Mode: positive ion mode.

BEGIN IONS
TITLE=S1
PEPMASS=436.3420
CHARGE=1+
57.071 8 C4H9+
71.086 18 C5H11+
149.024 100 C8H5O3+
150.027 6
167.034 17 C8H7O4+
228.232 15 C14H30NO+
229.236 4
279.159 7 C16H23O4+
310.311 21 C20H40NO+
311.314 9
END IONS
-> The ion is C26H46NO4+. Likely class: Benzene and substituted derivatives. Confidence 1.00. Retention 4.2 min.

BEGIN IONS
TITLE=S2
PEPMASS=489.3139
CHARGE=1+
57.071 26 C4H9+
59.061 8
74.097 10
88.113 4
127.112 6 C8H15O+
147.117 4
265.062 82 C13H14O4P+
266.066 6
321.125 68 C17H22O4P+
322.129 9
327.254 9
328.257 4
377.188 100 C21H30O4P+
378.191 10
433.250 48 C25H38O4P+
434.254 9
489.313 39 C29H46O4P+ precursor
END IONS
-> Likely formula C29H45O4P ([M+H]+, ion C29H46O4P+). Likely class: Organic phosphoric acids and derivatives. Confidence 0.95. Retention 4.0 min.
Structure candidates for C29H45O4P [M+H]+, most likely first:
bis(2,4-ditert-butylphenyl) methyl phosphate, COP(=O)(Oc1ccc(C(C)(C)C)cc1C(C)(C)C)Oc1ccc(C(C)(C)C)cc1C(C)(C)C 30%
Cc1cc(C(C)(C)C)c(OP(=O)(O)Oc2ccc(C(C)(C)C)cc2C(C)(C)C)c(C(C)(C)C)c1 (in silico) 8%
something else 62%

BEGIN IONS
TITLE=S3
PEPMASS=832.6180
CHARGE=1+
60.082 3
86.097 15 C5H12N+
125.000 8 C2H6O4P+
184.073 100
185.077 4
756.554 15 C46H77O6P+•
757.557 5
END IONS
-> Precursor ion composition C49H87NO7P+; no structure assigned. Retention 4.1 min.

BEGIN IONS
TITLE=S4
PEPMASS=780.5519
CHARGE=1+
60.082 3
86.097 21 C5H12N+
125.000 10 C2H6O4P+
146.982 4
184.074 100
185.076 4
597.487 5
780.553 19 C44H79NO8P+ precursor
END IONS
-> Likely formula C44H78NO8P ([M+H]+, ion C44H79NO8P+). Confidence 0.98. Retention 4.5 min.

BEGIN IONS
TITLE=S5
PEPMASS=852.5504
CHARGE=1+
60.082 3
86.097 20 C5H12N+
125.000 10 C2H6O4P+
184.073 100
185.077 4
852.552 15 C50H79NO8P+ precursor
END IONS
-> phosphatidylcholine; PC 42:11; C50H78NO8P; [M+H]+. Sum composition; the individual chains are not resolved. Retention 4.1 min.

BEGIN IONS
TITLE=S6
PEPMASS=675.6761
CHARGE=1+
57.071 7 C4H9+
69.071 20 C5H9+
71.086 9 C5H11+
81.071 10 C6H9+
83.086 20 C6H11+
95.086 12 C7H11+
97.102 16 C7H13+
100.076 6 C5H10NO+
109.102 8 C8H13+
111.117 7 C8H15+
114.092 6 C6H12NO+
121.101 6 C9H13+
135.117 7 C10H15+
149.133 6 C11H17+
303.305 6 C22H39+
321.315 13 C22H41O+
338.342 100 C22H44NO+
339.345 13
END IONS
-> The ion is C44H87N2O2+. Likely class: Fatty Acyls. Confidence 0.98. Retention 4.3 min.

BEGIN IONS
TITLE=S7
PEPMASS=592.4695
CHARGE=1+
60.082 7
86.097 18 C5H12N+
104.107 100 C5H14NO+
123.092 3
125.000 10 C2H6O4P+
184.074 19
592.470 39 C32H67NO6P+ precursor
END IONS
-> Lipid LPC O-24:1 (C32H66NO6P, [M+H]+), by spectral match. Retention 4.7 min.

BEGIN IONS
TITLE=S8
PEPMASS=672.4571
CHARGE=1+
57.071 15 C4H9+
59.061 9
67.055 6 C5H7+
71.074 6
71.086 15 C5H11+
81.071 10 C6H9+
85.102 8 C6H13+
86.097 52 C5H12N+
95.086 17 C7H11+
109.102 10 C8H13+
125.000 9
146.982 100 C2H5NaO4P+
184.073 92
467.408 18
489.392 16 C29H54NaO4+
613.385 28 C31H59NaO8P+
614.384 7 C30H58NNaO8P+
672.457 90 C34H68NNaO8P+ precursor
END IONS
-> The ion is C34H68NNaO8P+. Confidence 0.96. Retention 4.5 min.

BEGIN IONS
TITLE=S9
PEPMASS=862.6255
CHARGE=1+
86.097 21 C5H12N+
125.000 8 C2H6O4P+
146.982 3
184.074 100
185.077 4
643.491 6
804.578 10
805.577 3
END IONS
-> Likely formula C50H88NO8P ([M+H]+, ion C50H89NO8P+). Confidence 0.91. Retention 4.2 min.

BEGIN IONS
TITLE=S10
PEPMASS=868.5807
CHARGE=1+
86.097 20 C5H12N+
125.000 11 C2H6O4P+
184.073 100
185.077 6
END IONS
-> Level 4: C51H83NO8P+. Retention 4.4 min.

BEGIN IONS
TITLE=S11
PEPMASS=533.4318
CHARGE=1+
59.061 100 C2H7N2+
74.097 4 C4H12N+
88.113 33 C5H14N+
102.128 12 C6H16N+
END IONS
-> The ion is C32H57N2O4+. Another ion of the same compound would help confirm this. Confidence 0.91. Retention 4.3 min.

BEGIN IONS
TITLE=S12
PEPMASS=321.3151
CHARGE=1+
55.055 14 C4H7+
57.071 13 C4H9+
67.055 17 C5H7+
69.071 49 C5H9+
71.086 9 C5H11+
81.071 29 C6H9+
83.086 37 C6H11+
93.070 7 C7H9+
95.086 31 C7H11+
97.102 30 C7H13+
107.086 7 C8H11+
109.102 23 C8H13+
111.117 13 C8H15+
121.102 8 C9H13+
123.117 10 C9H15+
135.117 11 C10H15+
303.305 16 C22H39+
321.315 100 C22H41O+ precursor
END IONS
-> The ion is C22H41O+. Likely class: Fatty Acyls. Confidence 1.00. Retention 4.3 min.

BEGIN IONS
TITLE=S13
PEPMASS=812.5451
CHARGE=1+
71.074 5
86.097 42 C5H12N+
125.000 11 C2H6O4P+
146.982 16
162.956 6
184.074 100
185.078 7
541.386 21 C27H58O8P+
542.390 4
629.473 3
665.382 5
724.455 16 C39H67NO9P+
725.450 4
753.454 10
END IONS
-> The ion is C44H79NO10P+. Likely class: Glycerophospholipids. Confidence 0.97. Retention 4.1 min.

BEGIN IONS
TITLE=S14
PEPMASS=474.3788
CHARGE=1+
57.071 40 C4H9+
59.061 13
67.055 6 C5H7+
85.102 21 C6H13+
109.102 11 C8H13+
113.097 23 C7H13O+
127.112 40 C8H15O+
313.237 100 C18H33O4+
314.241 13
327.253 46 C19H35O4+
328.257 7
END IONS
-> Likely formula C26H48O6 ([M+NH4]+, ion C26H52NO6+). Likely class: Glycerolipids. Confidence 1.00. Retention 4.2 min.

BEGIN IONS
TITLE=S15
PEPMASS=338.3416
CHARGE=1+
57.071 16 C4H9+
67.055 10 C5H7+
69.071 43 C5H9+
71.086 20 C5H11+
81.071 23 C6H9+
83.086 40 C6H11+
95.086 22 C7H11+
97.065 11 C6H9O+
97.102 34 C7H13+
100.076 12 C5H10NO+
109.102 14 C8H13+
111.117 15 C8H15+
114.092 12 C6H12NO+
121.102 14 C9H13+
135.117 14 C10H15+
303.305 13 C22H39+
321.315 26 C22H41O+
338.342 100 C22H44NO+ precursor
END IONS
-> The ion is C22H44NO+. Confidence 1.00. Retention 4.3 min.

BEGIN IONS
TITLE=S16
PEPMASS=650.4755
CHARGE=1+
60.082 3
86.097 15 C5H12N+
125.000 8 C2H6O4P+
184.073 100
650.476 12 C34H69NO8P+ precursor
END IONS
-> phosphatidylcholine; PC 26:0; C34H68NO8P; [M+H]+. Retention 4.5 min.

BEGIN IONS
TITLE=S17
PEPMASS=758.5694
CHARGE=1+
59.061 3
86.097 18 C5H12N+
125.000 9 C2H6O4P+
184.073 100
185.077 3
299.060 3
740.560 15 C42H79NO7P+
741.558 4
END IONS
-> [M+H]+ of PC 34:2, C42H80NO8P (rule-based lipid annotation). Retention 4.5 min.

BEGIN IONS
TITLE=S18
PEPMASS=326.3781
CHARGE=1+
57.071 22 C4H9+
69.071 1
71.086 24 C5H11+
72.090 1
85.102 15 C6H13+
98.985 1
326.378 100 C22H48N+ precursor
END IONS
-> The ion is C22H48N+. Confidence 0.99. Retention 4.4 min.

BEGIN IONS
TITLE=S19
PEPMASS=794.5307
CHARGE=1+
71.073 5
86.097 40 C5H12N+
125.000 4
146.982 15 C2H5NaO4P+
184.073 27
611.465 100
612.468 28
735.457 44 C39H69NaO9P+
736.461 12
794.530 64 C42H78NNaO9P+ precursor
END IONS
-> Lipid PC 34:3;O (C42H78NO9P, [M+Na]+); chains and positions are not fixed. Confidence 0.92. Retention 4.4 min.

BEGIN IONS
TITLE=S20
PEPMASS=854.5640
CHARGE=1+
60.082 3
86.097 19 C5H12N+
125.000 10 C2H6O4P+
184.073 100
185.077 3
854.568 13 C50H81NO8P+ precursor
END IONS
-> Level 3: PC 42:10 | C50H80NO8P | [M+H]+. Retention 4.4 min.

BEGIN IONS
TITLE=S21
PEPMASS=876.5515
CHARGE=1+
71.074 3
86.097 31 C5H12N+
125.000 13
146.982 5 C2H5NaO4P+
184.074 100
185.077 7
617.516 4
657.507 12
658.514 3
693.495 5
817.475 5 C47H71NaO8P+
876.540 24
END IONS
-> The ion is C50H80NNaO8P+. Likely class: Glycerophospholipids. Another ion of the same compound would help confirm this. Confidence 0.93. Retention 4.6 min.

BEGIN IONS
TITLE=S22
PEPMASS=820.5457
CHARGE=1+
60.082 3
71.074 3
86.097 40 C5H12N+
125.000 11
146.982 16 C2H5NaO4P+
184.073 100
637.480 38
638.483 13
756.550 7
761.472 16 C41H71NaO9P+
762.477 4
788.581 3
820.546 33 C44H80NNaO9P+ precursor
END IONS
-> The ion is C44H80NNaO9P+. Likely class: Glycerophospholipids. Another ion of the same compound would help confirm this. Confidence 0.95. Retention 4.5 min.

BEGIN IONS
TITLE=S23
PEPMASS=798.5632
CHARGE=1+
60.082 4
86.097 18 C5H12N+
125.000 11 C2H6O4P+
184.074 100
185.077 3
798.564 16 C44H81NO9P+ precursor
END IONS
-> Lipid PC 36:4;O (C44H80NO9P, [M+H]+); chains and positions are not fixed. Confidence 0.97. Retention 4.7 min.

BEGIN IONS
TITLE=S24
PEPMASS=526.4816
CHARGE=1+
57.071 5 C4H9+
60.045 5 C2H6NO+
67.055 3 C5H7+
68.050 3 C4H6N+
69.071 3 C5H9+
71.086 4 C5H11+
81.071 4 C6H9+
94.066 4 C6H8N+
95.086 7 C7H11+
98.061 3 C5H8NO+
242.248 19 C15H32NO+
250.253 9 C17H32N+
262.253 4 C18H32N+
280.264 33 C18H34NO+
281.267 3
298.274 29 C18H36NO2+
316.285 13 C18H38NO3+
526.484 100 C32H64NO4+ precursor
END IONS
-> The ion is C32H64NO4+. Confidence 0.95. Retention 4.7 min.

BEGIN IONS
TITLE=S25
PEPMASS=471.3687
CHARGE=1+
57.071 73 C4H9+
67.055 8 C5H7+
109.102 14 C8H13+
127.112 49 C8H15O+
177.102 3
205.097 10
327.253 100 C19H35O4+
328.256 14
END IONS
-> Ion formula probably C27H51O6+. Retention 4.7 min.

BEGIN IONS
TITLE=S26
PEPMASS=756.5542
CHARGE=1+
60.082 4
86.097 16 C5H12N+
125.000 9 C2H6O4P+
184.073 100
756.554 13 C42H79NO8P+ precursor
END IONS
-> [M+H]+ of PC 34:3, C42H78NO8P (rule-based lipid annotation). Only the total of carbons and double bonds is known. Retention 4.3 min.

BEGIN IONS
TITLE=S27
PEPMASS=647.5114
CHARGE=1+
59.061 10 C2H7N2+
86.097 13 C5H12N+
125.000 10 C2H6O4P+
184.074 100
647.510 7 C35H72N2O6P+ precursor
END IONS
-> Level 3: SM 30:1;O2 | C35H71N2O6P | [M+H]+. Retention 4.4 min.

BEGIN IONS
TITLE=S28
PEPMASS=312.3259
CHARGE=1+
57.071 13 C4H9+
59.061 2
60.082 2 C3H10N+
69.071 2 C5H9+
71.087 5 C5H11+
81.071 4 C6H9+
85.102 6 C6H13+
88.076 2 C4H10NO+
91.055 2
91.936 3
95.086 5 C7H11+
102.092 2 C5H12NO+
103.076 2
109.102 2 C8H13+
113.097 3 C7H13O+
127.112 2 C8H15O+
209.118 2
312.328 100 C20H42NO+ precursor
END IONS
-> Likely formula C20H41NO ([M+H]+, ion C20H42NO+). Likely class: Fatty Acyls. Confidence 0.94. Retention 4.3 min.
Structure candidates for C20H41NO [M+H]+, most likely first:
N,N-dimethyloctadecanamide, CCCCCCCCCCCCCCCCCC(=O)N(C)C 26%
something else 74%

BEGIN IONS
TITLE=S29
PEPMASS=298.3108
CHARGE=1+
57.071 16 C4H9+
59.061 3
67.055 5 C5H7+
68.028 2
69.071 6 C5H9+
71.086 10 C5H11+
81.070 6 C6H9+
83.086 3 C6H11+
85.102 4 C6H13+
91.936 3
95.086 6 C7H11+
97.102 3 C7H13+
109.102 4 C8H13+
135.117 3 C10H15+
188.946 3
223.758 2
241.077 3
298.311 100 C19H40NO+ precursor
END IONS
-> The ion is C19H40NO+. Confidence 1.00. Retention 4.1 min.

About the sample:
Organism: Homo sapiens
Study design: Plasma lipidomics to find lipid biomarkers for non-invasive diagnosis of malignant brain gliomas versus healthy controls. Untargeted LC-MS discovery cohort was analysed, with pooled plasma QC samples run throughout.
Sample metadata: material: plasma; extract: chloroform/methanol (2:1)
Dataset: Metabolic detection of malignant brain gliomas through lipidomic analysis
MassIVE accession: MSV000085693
